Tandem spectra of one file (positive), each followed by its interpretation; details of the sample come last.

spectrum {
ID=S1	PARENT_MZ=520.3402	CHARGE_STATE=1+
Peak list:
184.0735 ... 100
104.1073 ... 43 = C5H14NO+
185.0728 ... 16
520.3358 ... 12 = precursor
337.2668 ... 11
180.1326 ... 10
240.1065 ... 9
258.1056 ... 9
282.2732 ... 9
143.0886 ... 9
}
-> lysophosphatidylcholine; LPC 18:2; C26H50NO7P; [M+H]+. The chain is known only by its carbons and double bonds. It comes off at 6.5 min.

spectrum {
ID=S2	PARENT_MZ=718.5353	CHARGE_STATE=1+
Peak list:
577.5174 ... 100 = C37H69O4+
578.5200 ... 30
298.2023 ... 19 = C16H28NO4+
526.2862 ... 18
315.2174 ... 14 = C17H31O5+
579.5294 ... 14
81.0670 ... 14
523.4678 ... 14 = C33H63O4+
288.1145 ... 13
264.2616 ... 13
}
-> phosphatidylethanolamine; PE 34:1; C39H76NO8P; [M+H]+. It comes off at 7.2 min.

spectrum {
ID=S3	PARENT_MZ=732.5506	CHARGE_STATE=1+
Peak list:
184.0736 ... 100
591.5345 ... 63 = C38H71O4+
592.5378 ... 46 = C34H75NO4P+
121.1015 ... 16 = C9H13+
242.2891 ... 15
81.0652 ... 14
593.5374 ... 14
219.1289 ... 14
123.1136 ... 14
377.2556 ... 14
}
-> Ion formula C40H79NO8P+; adduct and structure open. Likely class: Glycerophospholipids. It comes off at 8.0 min.

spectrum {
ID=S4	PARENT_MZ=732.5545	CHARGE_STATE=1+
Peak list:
184.0728 ... 100
591.5312 ... 80 = C38H71O4+
592.5377 ... 39 = C34H75NO4P+
379.2798 ... 35 = C23H39O4+
239.2335 ... 20
279.2721 ... 14
308.2959 ... 14 = C20H38NO+
322.3118 ... 12 = C21H40NO+
95.0848 ... 11 = C7H11+
185.0778 ... 10
}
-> Ion formula C40H79NO8P+; adduct and structure open. Likely class: Glycerophospholipids. It comes off at 8.6 min.

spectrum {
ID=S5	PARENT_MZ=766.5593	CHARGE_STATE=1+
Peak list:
577.5215 ... 100 = C37H69O4+
184.0731 ... 51
578.5187 ... 40
164.0104 ... 20 = C4H7NO4P+
582.3422 ... 18 = C27H53NO10P+
185.0756 ... 17
167.9874 ... 14
379.2964 ... 14
120.9659 ... 13
195.0109 ... 13
}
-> [M+NH4]+ of PG 34:1, C40H77O10P (rule-based lipid annotation). Only the total of carbons and double bonds is known. It comes off at 8.9 min.

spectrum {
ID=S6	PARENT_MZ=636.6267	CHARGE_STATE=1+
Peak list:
264.2681 ... 100 = C18H34N+
117.1036 ... 18
282.2761 ... 17 = C18H36NO+
265.2743 ... 14
252.2735 ... 12
618.6047 ... 12
224.2526 ... 10
136.1230 ... 10
328.3502 ... 10
311.2879 ... 10
}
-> Head-group and chain ions give ceramide: Cer 18:1;O2/23:0, C41H81NO3, [M+H]+. It comes off at 10.6 min.

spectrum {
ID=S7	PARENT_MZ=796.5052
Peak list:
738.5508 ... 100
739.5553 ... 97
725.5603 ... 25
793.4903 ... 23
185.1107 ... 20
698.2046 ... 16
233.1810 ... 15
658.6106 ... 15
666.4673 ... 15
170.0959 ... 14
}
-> Not annotated. It comes off at 10.7 min.

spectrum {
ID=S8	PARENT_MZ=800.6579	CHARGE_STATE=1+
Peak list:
264.2689 ... 100 = C18H34N+
602.5872 ... 41 = C40H76NO2+
252.2673 ... 25 = C17H34N+
265.2751 ... 24
620.5983 ... 23 = C40H78NO3+
590.5908 ... 22
621.5967 ... 21 = C44H77O+
782.6544 ... 20 = C46H88NO8+ (loss of H2O)
282.2806 ... 13 = C18H36NO+
603.5875 ... 12 = C44H75+
}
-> Ion C46H90NO9+, likely [M+H]+ of C46H89NO9; structure open. It comes off at 12.2 min.

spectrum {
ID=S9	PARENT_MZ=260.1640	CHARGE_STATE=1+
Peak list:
175.0630 ... 100
260.1658 ... 42 = precursor
188.0698 ... 37 = C11H10NO2+ (loss of C5H12)
147.0661 ... 28
146.0597 ... 25 = C9H8NO+
176.0654 ... 22
189.0778 ... 22
148.0710 ... 16
104.0510 ... 15
130.0634 ... 15 = C9H8N+
}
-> Ion C16H22NO2+, likely [M+H]+ of C16H21NO2; structure open. Likely class: Quinolines and derivatives. It comes off at 13.0 min.
Chance of each structure for C16H21NO2 [M+H]+: 0.21 2-heptyl-3-hydroxy-4(1H)-Quinolone, CCCCCCCc1nc2ccccc2c(O)c1O; 0.79 none of these

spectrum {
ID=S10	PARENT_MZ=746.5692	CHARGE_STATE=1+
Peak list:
605.5512 ... 100 = C39H73O4+
606.5519 ... 60 = C35H77NO4P+
184.0743 ... 32
602.5214 ... 31 = C35H73NO4P+
603.5339 ... 25 = C39H71O4+
83.0665 ... 19
601.5268 ... 16 = C36H74O4P+
276.8790 ... 14
95.0891 ... 14
124.9956 ... 13
}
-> Ion formula C41H81NO8P+; adduct and structure open. Likely class: Glycerophospholipids. It comes off at 13.1 min.

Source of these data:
Species named by the depositors: Homo sapiens
MS platform: maXis
Preparation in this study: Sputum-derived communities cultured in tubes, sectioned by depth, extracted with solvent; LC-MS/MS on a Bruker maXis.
Material: sputum culture section
Treatment: untreated
Dataset: 3D WinCF Tubes
Keywords: cystic fibrosis
Repository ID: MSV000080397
